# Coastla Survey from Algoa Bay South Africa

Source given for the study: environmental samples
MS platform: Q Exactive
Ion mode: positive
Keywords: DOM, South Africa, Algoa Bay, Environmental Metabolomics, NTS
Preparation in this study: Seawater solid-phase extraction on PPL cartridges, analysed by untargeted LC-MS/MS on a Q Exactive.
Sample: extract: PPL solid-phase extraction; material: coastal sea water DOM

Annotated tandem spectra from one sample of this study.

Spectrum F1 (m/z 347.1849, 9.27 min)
95.0861 16 <C7H11+>
107.0860 17 <C8H11+>
119.0857 21 <C9H11+>
135.0805 16
157.1012 18
227.1071 15 <C15H15O2+ loss of C5H12O3>
227.1427 17 <C16H19O+ loss of C4H8O4>
241.1223 15 <C16H17O2+ loss of C4H10O3>
241.1586 16 <C17H21O+ loss of C3H6O4>
255.1383 18 <C17H19O2+ loss of C3H8O3>
269.1540 26 <C18H21O2+ loss of C2H6O3>
273.1489 23 <C17H21O3+ loss of C3H6O2>
287.1645 22 <C18H23O3+ loss of C2H4O2>
301.1802 27 <C19H25O3+ loss of CH2O2>
315.1591 34 <C19H23O4+ loss of CH4O>
329.1752 40 <C20H25O4+ loss of H2O>
329.2116 18
347.1844 100 <C20H27O5+ precursor>
What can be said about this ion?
Ion formula C20H27O5+; adduct and structure open.

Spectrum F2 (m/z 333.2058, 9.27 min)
107.0859 36 <C8H11+>
119.0858 35 <C9H11+>
157.1011 34
171.1167 33 <C13H15+ loss of C7H14O4>
199.1118 38 <C14H15O+ loss of C6H14O3>
213.1273 47 <C15H17O+ loss of C5H12O3>
227.1429 37 <C16H19O+ loss of C4H10O3>
241.1221 40
255.1382 40 <C17H19O2+ loss of C3H10O2>
269.1903 47 <C19H25O+ loss of CH2O2 + H2O>
273.1490 54 <C17H21O3+ loss of C3H8O>
287.1646 36 <C18H23O3+ loss of C2H6O>
287.2009 60 <C19H27O2+ loss of CH2O2>
297.1852 73 <C20H25O2+ loss of 2 H2O>
301.1436 46
315.1590 46
315.1959 97 <C20H27O3+ loss of H2O>
333.2063 100 <C20H29O4+ precursor>
Best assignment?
Ion formula C20H29O4+; adduct and structure open.

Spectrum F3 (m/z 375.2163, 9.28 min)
95.0860 25 <C7H11+>
107.0859 30 <C8H11+>
109.0652 22 <C7H9O+>
119.0858 24 <C9H11+>
121.1012 23
133.1012 23
135.0804 23
161.0962 22
217.1222 24 <C14H17O2+ loss of C8H14O3>
297.1485 29 <C19H21O3+ loss of C3H10O2>
297.1848 30 <C20H25O2+ loss of C2H6O3>
315.1587 26 <C19H23O4+ loss of C3H8O>
325.1799 28 <C21H25O3+ loss of CH6O2>
343.1531 25
343.1903 66 <C21H27O4+ loss of CH4O>
357.1683 26
357.2059 50 <C22H29O4+ loss of H2O>
375.2164 100 <C22H31O5+ precursor>
Identity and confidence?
Ion formula C22H31O5+; adduct and structure open.

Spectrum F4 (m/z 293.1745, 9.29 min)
119.0857 17 <C9H11+ loss of C8H14O4>
145.1011 20
159.1168 21
173.0959 18
173.1324 30 <C13H17+ loss of C4H8O4>
187.1118 17
187.1479 15 <C14H19+ loss of C3H6O4>
201.1273 23 <C14H17O+ loss of C3H8O3>
205.1221 15 <C13H17O2+ loss of C4H8O2>
215.1429 30 <C15H19O+ loss of C2H6O3>
219.1378 32 <C14H19O2+ loss of C3H6O2>
233.1171 19 <C14H17O3+ loss of C3H8O>
233.1533 37 <C15H21O2+ loss of C2H4O2>
243.1382 17 <C16H19O2+ loss of CH6O2>
247.1692 41 <C16H23O2+ loss of CH2O2>
261.1484 39 <C16H21O3+ loss of CH4O>
275.1640 100 <C17H23O3+ loss of H2O>
293.1745 67 <C17H25O4+ precursor>
Identity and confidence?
Ion formula C17H25O4+; adduct and structure open.

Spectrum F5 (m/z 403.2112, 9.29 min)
93.0703 14 <C7H9+>
95.0859 19 <C7H11+>
107.0858 19 <C8H11+>
109.0653 15 <C7H9O+>
119.0857 18 <C9H11+>
121.1013 16
133.1012 18
135.0805 21
145.1013 16
149.0962 14
159.1167 14
161.0962 14
173.0960 16
325.1800 18 <C21H25O3+ loss of C2H6O3>
343.1901 15 <C21H27O4+ loss of C2H4O2>
371.1854 27 <C22H27O5+ loss of CH4O>
385.2005 26 <C23H29O5+ loss of H2O>
403.2097 100 <C23H31O6+ precursor>
What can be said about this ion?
Ion formula C23H31O6+; adduct and structure open.

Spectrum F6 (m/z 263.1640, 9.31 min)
119.0857 24 <C9H11+ loss of C7H12O3>
133.1012 19
157.1011 30
161.0961 24
171.1168 20 <C13H15+ loss of C3H8O3>
175.1118 24
175.1481 19 <C13H19+ loss of C3H4O3>
185.0962 22 <C13H13O+ loss of C3H10O2>
185.1324 25 <C14H17+ loss of C2H6O3>
189.1273 44 <C13H17O+ loss of C3H6O2>
203.1066 33 <C13H15O2+ loss of C3H8O>
203.1430 60 <C14H19O+ loss of C2H4O2>
217.1223 24
231.1020 23
231.1378 49 <C15H19O2+ loss of CH4O>
245.1174 23
245.1537 30 <C16H21O2+ loss of H2O>
263.1644 100 <C16H23O3+ precursor>
Best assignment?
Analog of Damsin (C=C1C(=O)OC2C1CCC(C)C1CCC(=O)C12C); mass difference +14.0157, +CH2. That gives C16H22O3 ([M+H]+). The link is tentative.

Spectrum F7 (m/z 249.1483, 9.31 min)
105.0702 18 <C8H9+ loss of C7H12O3>
119.0857 24 <C9H11+ loss of C6H10O3>
133.1012 21
145.1012 15
147.0804 17 <C10H11O+ loss of C5H10O2>
147.1168 18 <C11H15+ loss of C4H6O3>
157.1012 17
161.0961 26
161.1323 23 <C12H17+ loss of C3H4O3>
171.1167 23 <C13H15+ loss of C2H6O3>
175.1116 30
189.0911 18 <C12H13O2+ loss of C3H8O>
189.1273 100 <C13H17O+ loss of C2H4O2>
203.1430 31 <C14H19O+ loss of CH2O2>
217.1223 71 <C14H17O2+ loss of CH4O>
217.1569 18
231.1376 42 <C15H19O2+ loss of H2O>
249.1483 76 <C15H21O3+ precursor>
Best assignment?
Ion formula C15H21O3+; adduct and structure open.

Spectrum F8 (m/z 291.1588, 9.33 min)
119.0858 19 <C9H11+ loss of C8H12O4>
137.0961 31 <C9H13O+ loss of C8H10O3>
145.1011 20
157.1012 22
171.1167 27 <C13H15+ loss of C4H8O4>
175.0755 20 <C11H11O2+ loss of C6H12O2>
185.1324 21 <C14H17+ loss of C3H6O4>
199.1117 26 <C14H15O+ loss of C3H8O3>
213.1272 29 <C15H17O+ loss of C2H6O3>
217.1223 33 <C14H17O2+ loss of C3H6O2>
231.1017 21 <C14H15O3+ loss of C3H8O>
231.1378 55 <C15H19O2+ loss of C2H4O2>
245.1533 29 <C16H21O2+ loss of CH2O2>
249.1483 30 <C15H21O3+ loss of C2H2O>
259.1334 45 <C16H19O3+ loss of CH4O>
273.1491 35 <C17H21O3+ loss of H2O>
273.1850 33
291.1592 100 <C17H23O4+ precursor>
What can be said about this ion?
Ion formula C17H23O4+; adduct and structure open.

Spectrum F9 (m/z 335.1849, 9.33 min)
81.0704 29 <C6H9+>
95.0859 31 <C7H11+>
107.0858 36 <C8H11+>
119.0857 38 <C9H11+>
121.1013 31
133.1011 34
145.1011 31
159.1168 32
173.1323 30 <C13H17+ loss of C6H10O5>
215.1430 32 <C15H19O+ loss of C4H8O4>
229.1223 29 <C15H17O2+ loss of C4H10O3>
243.1379 45 <C16H19O2+ loss of C3H8O3>
257.1536 46 <C17H21O2+ loss of C2H6O3>
275.1643 38 <C17H23O3+ loss of C2H4O2>
303.1591 53 <C18H23O4+ loss of CH4O>
317.1746 49 <C19H25O4+ loss of H2O>
317.2113 37
335.1840 100 <C19H27O5+ precursor>
Identity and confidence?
Ion formula C19H27O5+; adduct and structure open.

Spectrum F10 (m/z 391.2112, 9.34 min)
93.0704 22 <C7H9+>
95.0860 30 <C7H11+>
107.0858 29 <C8H11+>
119.0857 26 <C9H11+>
121.1014 30
123.0805 23
133.1013 28
145.1012 23
149.0233 68 <C8H5O3+>
149.0961 23
161.0959 22
299.1645 24 <C19H23O3+ loss of C3H8O3>
313.1802 29 <C20H25O3+ loss of C2H6O3>
341.1749 24 <C21H25O4+ loss of CH6O2>
359.1857 35 <C21H27O5+ loss of CH4O>
373.2006 32 <C22H29O5+ loss of H2O>
373.2387 23
391.2099 100 <C22H31O6+ precursor>
What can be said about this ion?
Ion formula C22H31O6+; adduct and structure open. Class: Prenol lipids.

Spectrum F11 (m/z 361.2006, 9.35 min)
119.0858 18 <C9H11+>
121.1013 16
135.0804 18
149.0960 16
157.1012 16
227.1068 16 <C15H15O2+ loss of C6H14O3>
241.1225 17 <C16H17O2+ loss of C5H12O3>
255.1371 16 <C17H19O2+ loss of C4H10O3>
269.1534 18 <C18H21O2+ loss of C3H8O3>
283.1693 30 <C19H23O2+ loss of C2H6O3>
301.1434 20 <C18H21O4+ loss of C3H8O>
301.1797 26 <C19H25O3+ loss of C2H4O2>
311.1643 23 <C20H23O3+ loss of CH6O2>
315.1956 17 <C20H27O3+ loss of CH2O2>
329.1746 40 <C20H25O4+ loss of CH4O>
343.1531 16
343.1903 37 <C21H27O4+ loss of H2O>
361.1999 100 <C21H29O5+ precursor>
Annotation?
Ion formula C21H29O5+; adduct and structure open.

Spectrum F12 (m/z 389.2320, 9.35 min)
95.0861 45 <C7H11+>
107.0859 45 <C8H11+>
109.1014 35 <C8H13+>
119.0857 46 <C9H11+>
121.1013 39
123.0807 39
133.1012 36
135.0805 40
145.1013 40
161.0960 39
297.1850 37 <C20H25O2+ loss of C3H8O3>
311.1643 38 <C20H23O3+ loss of C3H10O2>
339.1961 37 <C22H27O3+ loss of CH6O2>
357.1684 44
357.2067 64 <C22H29O4+ loss of CH4O>
371.1842 42
371.2220 61 <C23H31O4+ loss of H2O>
389.2330 100 <C23H33O5+ precursor>
Best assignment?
Ion formula C23H33O5+; adduct and structure open.

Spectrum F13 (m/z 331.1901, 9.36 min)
107.0859 19 <C8H11+>
119.0857 19 <C9H11+>
133.1013 17
145.1011 17
211.1120 18 <C15H15O+ loss of C5H12O3>
229.1217 17 <C15H17O2+ loss of C5H10O2>
239.1427 17 <C17H19O+ loss of C3H8O3>
253.1226 18 <C17H17O2+ loss of C3H10O2>
253.1590 20 <C18H21O+ loss of C2H6O3>
257.1546 17 <C17H21O2+ loss of C3H6O2>
271.1331 28 <C17H19O3+ loss of C3H8O>
271.1696 27 <C18H23O2+ loss of C2H4O2>
285.1851 30 <C19H25O2+ loss of CH2O2>
299.1281 19
299.1643 28 <C19H23O3+ loss of CH4O>
313.1436 18
313.1802 49 <C20H25O3+ loss of H2O>
331.1904 100 <C20H27O4+ precursor>
Which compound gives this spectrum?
Ion formula C20H27O4+; adduct and structure open.

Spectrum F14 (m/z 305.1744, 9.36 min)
107.0859 23 <C8H11+ loss of C10H14O4>
119.0857 23 <C9H11+ loss of C9H14O4>
145.1011 20
157.1011 22
171.1167 26 <C13H15+ loss of C5H10O4>
185.1322 23 <C14H17+ loss of C4H8O4>
199.1117 23 <C14H15O+ loss of C4H10O3>
203.1069 20 <C13H15O2+ loss of C5H10O2>
227.1427 28 <C16H19O+ loss of C2H6O3>
231.1376 26 <C15H19O2+ loss of C3H6O2>
245.1173 29 <C15H17O3+ loss of C3H8O>
245.1538 37 <C16H21O2+ loss of C2H4O2>
259.1695 30 <C17H23O2+ loss of CH2O2>
273.1127 20
273.1484 42 <C17H21O3+ loss of CH4O>
287.1642 44 <C18H23O3+ loss of H2O>
287.2001 20
305.1742 100 <C18H25O4+ precursor>
Annotation?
Ion formula C18H25O4+; adduct and structure open.

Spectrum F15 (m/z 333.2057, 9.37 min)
95.0860 32 <C7H11+>
105.0702 28 <C8H9+>
107.0859 32 <C8H11+>
119.0858 34 <C9H11+>
159.1169 30
171.1167 29 <C13H15+ loss of C7H14O4>
199.1119 28 <C14H15O+ loss of C6H14O3>
213.1272 36 <C15H17O+ loss of C5H12O3>
241.1222 28
255.1382 35 <C17H19O2+ loss of C3H10O2>
269.1901 35 <C19H25O+ loss of CH2O2 + H2O>
273.1487 39 <C17H21O3+ loss of C3H8O>
287.2008 54 <C19H27O2+ loss of CH2O2>
297.1852 42 <C20H25O2+ loss of 2 H2O>
301.1435 35
315.1590 40
315.1958 81 <C20H27O3+ loss of H2O>
333.2061 100 <C20H29O4+ precursor>
What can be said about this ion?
Ion formula C20H29O4+; adduct and structure open.

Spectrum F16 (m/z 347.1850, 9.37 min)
95.0859 21 <C7H11+>
107.0858 20 <C8H11+>
119.0857 22 <C9H11+>
121.1013 20
133.1012 19
145.1012 19
161.0961 19
227.1427 19 <C16H19O+ loss of C4H8O4>
241.1227 18 <C16H17O2+ loss of C4H10O3>
255.1384 19 <C17H19O2+ loss of C3H8O3>
269.1539 31 <C18H21O2+ loss of C2H6O3>
273.1490 18 <C17H21O3+ loss of C3H6O2>
287.1644 24 <C18H23O3+ loss of C2H4O2>
301.1802 27 <C19H25O3+ loss of CH2O2>
315.1591 35 <C19H23O4+ loss of CH4O>
329.1750 39 <C20H25O4+ loss of H2O>
329.2118 23
347.1844 100 <C20H27O5+ precursor>
What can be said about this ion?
Ion formula C20H27O5+; adduct and structure open.

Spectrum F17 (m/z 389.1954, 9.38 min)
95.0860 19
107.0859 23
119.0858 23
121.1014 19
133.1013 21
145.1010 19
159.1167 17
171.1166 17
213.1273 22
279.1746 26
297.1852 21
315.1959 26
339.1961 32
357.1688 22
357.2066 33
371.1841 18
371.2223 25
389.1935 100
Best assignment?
No annotation.

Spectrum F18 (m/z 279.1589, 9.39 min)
119.0857 26 <C9H11+ loss of C7H12O4>
121.1013 20
131.0856 20 <C10H11+ loss of C6H12O4>
133.1011 21
145.1011 28
159.1167 45
173.0961 20
173.1324 45 <C13H17+ loss of C3H6O4>
187.1117 33
201.1273 57 <C14H17O+ loss of C2H6O3>
205.1221 32 <C13H17O2+ loss of C3H6O2>
219.1378 100 <C14H19O2+ loss of C2H4O2>
229.1224 34 <C15H17O2+ loss of CH6O2>
233.1534 37 <C15H21O2+ loss of CH2O2>
247.1326 77 <C15H19O3+ loss of CH4O>
261.1489 36 <C16H21O3+ loss of H2O>
261.1850 21
279.1596 60 <C16H23O4+ precursor>
What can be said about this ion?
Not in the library, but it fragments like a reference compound (CC(C(=O)O)=C1CCC2(C)CCC(=O)C(C)C2C1=O) offset by +14.0157 = +CH2. That gives C16H22O4 ([M+H]+). Treat the relationship as a lead only.

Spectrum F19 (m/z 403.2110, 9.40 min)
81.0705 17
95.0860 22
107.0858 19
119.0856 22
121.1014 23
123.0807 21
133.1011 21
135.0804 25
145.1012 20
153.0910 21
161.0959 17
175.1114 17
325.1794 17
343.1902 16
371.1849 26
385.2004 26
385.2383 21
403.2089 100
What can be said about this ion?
Unknown.

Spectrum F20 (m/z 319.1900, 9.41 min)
95.0859 23 <C7H11+>
107.0858 23 <C8H11+>
119.0857 22 <C9H11+>
133.1012 23
157.1012 22
171.1169 22 <C13H15+ loss of C6H12O4>
199.1118 23 <C14H15O+ loss of C5H12O3>
213.1275 22 <C15H17O+ loss of C4H10O3>
227.1428 24 <C16H19O+ loss of C3H8O3>
241.1225 23 <C16H17O2+ loss of C3H10O2>
241.1585 25 <C17H21O+ loss of C2H6O3>
245.1531 22 <C16H21O2+ loss of C3H6O2>
259.1333 32 <C16H19O3+ loss of C3H8O>
259.1695 30 <C17H23O2+ loss of C2H4O2>
273.1851 34 <C18H25O2+ loss of CH2O2>
287.1643 34 <C18H23O3+ loss of CH4O>
301.1801 49 <C19H25O3+ loss of H2O>
319.1903 100 <C19H27O4+ precursor>
Annotation?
Ion formula C19H27O4+; adduct and structure open.

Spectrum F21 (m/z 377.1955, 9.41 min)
93.0704 32 <C7H9+>
95.0860 36 <C7H11+>
107.0859 37 <C8H11+>
119.0858 31 <C9H11+>
121.1014 30
133.1012 35
145.1012 30
149.0962 30
285.1487 30 <C18H21O3+ loss of C3H8O3>
299.1645 51 <C19H23O3+ loss of C2H6O3>
317.1748 38 <C19H25O4+ loss of C2H4O2>
327.1589 35 <C20H23O4+ loss of CH6O2>
327.1960 31
345.1694 54 <C20H25O5+ loss of CH4O>
345.2066 37
359.1846 39 <C21H27O5+ loss of H2O>
359.2225 40
377.1942 100 <C21H29O6+ precursor>
What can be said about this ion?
Ion formula C21H29O6+; adduct and structure open.

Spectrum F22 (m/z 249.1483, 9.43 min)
105.0702 26 <C8H9+ loss of C7H12O3>
119.0857 35 <C9H11+ loss of C6H10O3>
133.1012 28
143.0855 26 <C11H11+ loss of C4H10O3>
145.1011 23
147.1167 27 <C11H15+ loss of C4H6O3>
161.0960 31
161.1324 26 <C12H17+ loss of C3H4O3>
171.1168 61 <C13H15+ loss of C2H6O3>
175.1117 32
175.1481 30 <C13H19+ loss of C2H2O3>
189.0910 26 <C12H13O2+ loss of C3H8O>
189.1273 82 <C13H17O+ loss of C2H4O2>
189.1636 30
203.1430 39 <C14H19O+ loss of CH2O2>
217.1222 96 <C14H17O2+ loss of CH4O>
231.1377 47 <C15H19O2+ loss of H2O>
249.1488 100 <C15H21O3+ precursor>
Best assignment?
Ion formula C15H21O3+; adduct and structure open.

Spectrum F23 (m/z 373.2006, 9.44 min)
81.0704 15 <C6H9+>
95.0860 19 <C7H11+>
107.0858 18 <C8H11+>
119.0856 19 <C9H11+>
133.1012 17
135.0804 17
145.1011 14
149.0958 13
173.0962 15
253.1583 14 <C18H21O+ loss of C4H8O4>
295.1691 23 <C20H23O2+ loss of C2H6O3>
299.1638 18 <C19H23O3+ loss of C3H6O2>
313.1795 20 <C20H25O3+ loss of C2H4O2>
323.1639 13 <C21H23O3+ loss of CH6O2>
341.1747 27 <C21H25O4+ loss of CH4O>
355.1898 32 <C22H27O4+ loss of H2O>
355.2271 21
373.1992 100 <C22H29O5+ precursor>
Which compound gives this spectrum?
Ion formula C22H29O5+; adduct and structure open.

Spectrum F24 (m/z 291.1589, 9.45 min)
157.1011 24
159.1168 22
161.0959 24
171.1167 54 <C13H15+ loss of C4H8O4>
175.1117 22
185.1324 28 <C14H17+ loss of C3H6O4>
189.1274 22 <C13H17O+ loss of C4H6O3>
191.0703 24 <C11H11O3+ loss of C6H12O>
199.1116 34 <C14H15O+ loss of C3H8O3>
213.1273 43 <C15H17O+ loss of C2H6O3>
217.1223 35 <C14H17O2+ loss of C3H6O2>
231.1022 27 <C14H15O3+ loss of C3H8O>
231.1377 100 <C15H19O2+ loss of C2H4O2>
245.1534 39 <C16H21O2+ loss of CH2O2>
259.1333 50 <C16H19O3+ loss of CH4O>
273.1490 40 <C17H21O3+ loss of H2O>
273.1849 41
291.1589 100 <C17H23O4+ precursor>
Which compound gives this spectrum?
Ion formula C17H23O4+; adduct and structure open.

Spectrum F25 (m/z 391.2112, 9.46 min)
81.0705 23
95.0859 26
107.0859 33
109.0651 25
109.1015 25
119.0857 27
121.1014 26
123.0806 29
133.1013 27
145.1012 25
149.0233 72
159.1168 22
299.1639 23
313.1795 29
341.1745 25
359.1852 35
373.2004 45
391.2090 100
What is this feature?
No annotation.

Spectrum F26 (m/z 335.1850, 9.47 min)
95.0860 48 <C7H11+>
107.0859 49 <C8H11+>
119.0858 44 <C9H11+>
121.1015 41
133.1013 43
145.1012 37
159.1169 45
187.1118 37
201.1272 39 <C14H17O+ loss of C5H10O4>
215.1430 40 <C15H19O+ loss of C4H8O4>
229.1225 39 <C15H17O2+ loss of C4H10O3>
243.1379 62 <C16H19O2+ loss of C3H8O3>
257.1543 51 <C17H21O2+ loss of C2H6O3>
275.1646 51 <C17H23O3+ loss of C2H4O2>
303.1595 64 <C18H23O4+ loss of CH4O>
317.1749 53 <C19H25O4+ loss of H2O>
317.2115 48
335.1845 100 <C19H27O5+ precursor>
Identity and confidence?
Ion formula C19H27O5+; adduct and structure open.

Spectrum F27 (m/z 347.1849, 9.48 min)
95.0859 22 <C7H11+>
107.0858 22 <C8H11+>
119.0857 22 <C9H11+>
133.1012 19
135.0804 21
145.1010 18
159.1167 20
171.1169 19 <C13H15+ loss of C7H12O5>
213.1274 19 <C15H17O+ loss of C5H10O4>
255.1379 24 <C17H19O2+ loss of C3H8O3>
269.1538 25 <C18H21O2+ loss of C2H6O3>
287.1643 31 <C18H23O3+ loss of C2H4O2>
301.1800 22 <C19H25O3+ loss of CH2O2>
315.1591 33 <C19H23O4+ loss of CH4O>
315.1959 18
329.1748 33 <C20H25O4+ loss of H2O>
329.2115 24
347.1843 100 <C20H27O5+ precursor>
Best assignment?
Ion formula C20H27O5+; adduct and structure open.

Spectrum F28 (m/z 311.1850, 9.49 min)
107.0858 6 <C8H11+>
109.0651 9 <C7H9O+>
135.0805 6
149.0961 6
151.0754 6 <C9H11O2+ loss of C8H16O3>
153.0546 10 <C8H9O3+ loss of C9H18O2>
159.1167 6
173.1326 6 <C13H17+ loss of C4H10O5>
191.1065 8 <C12H15O2+ loss of C5H12O3>
193.1223 15 <C12H17O2+ loss of C5H10O3>
209.1170 100 <C12H17O3+ loss of C5H10O2>
219.1376 9 <C14H19O2+ loss of C3H8O3>
233.1535 9 <C15H21O2+ loss of C2H6O3>
237.1116 75 <C13H17O4+ loss of C4H10O>
255.1224 15 <C13H19O5+ loss of C4H8>
261.1484 11 <C16H21O3+ loss of CH6O2>
279.1593 6 <C16H23O4+ loss of CH4O>
293.1760 10
Annotation?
Best ion formula, uncertain: C17H27O5+.

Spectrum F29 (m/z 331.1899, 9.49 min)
95.0860 15 <C7H11+>
107.0859 14 <C8H11+>
119.0857 20 <C9H11+>
145.1012 16
183.1172 15 <C14H15+ loss of C6H12O4>
211.1120 16 <C15H15O+ loss of C5H12O3>
225.1277 16 <C16H17O+ loss of C4H10O3>
229.1219 14 <C15H17O2+ loss of C5H10O2>
239.1431 16 <C17H19O+ loss of C3H8O3>
253.1590 17 <C18H21O+ loss of C2H6O3>
267.1744 14 <C19H23O+ loss of CH2O2 + H2O>
271.1331 25 <C17H19O3+ loss of C3H8O>
271.1694 28 <C18H23O2+ loss of C2H4O2>
285.1849 30 <C19H25O2+ loss of CH2O2>
299.1283 18
299.1644 21 <C19H23O3+ loss of CH4O>
313.1799 42 <C20H25O3+ loss of H2O>
331.1902 100 <C20H27O4+ precursor>
Which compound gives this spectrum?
Ion formula C20H27O4+; adduct and structure open.
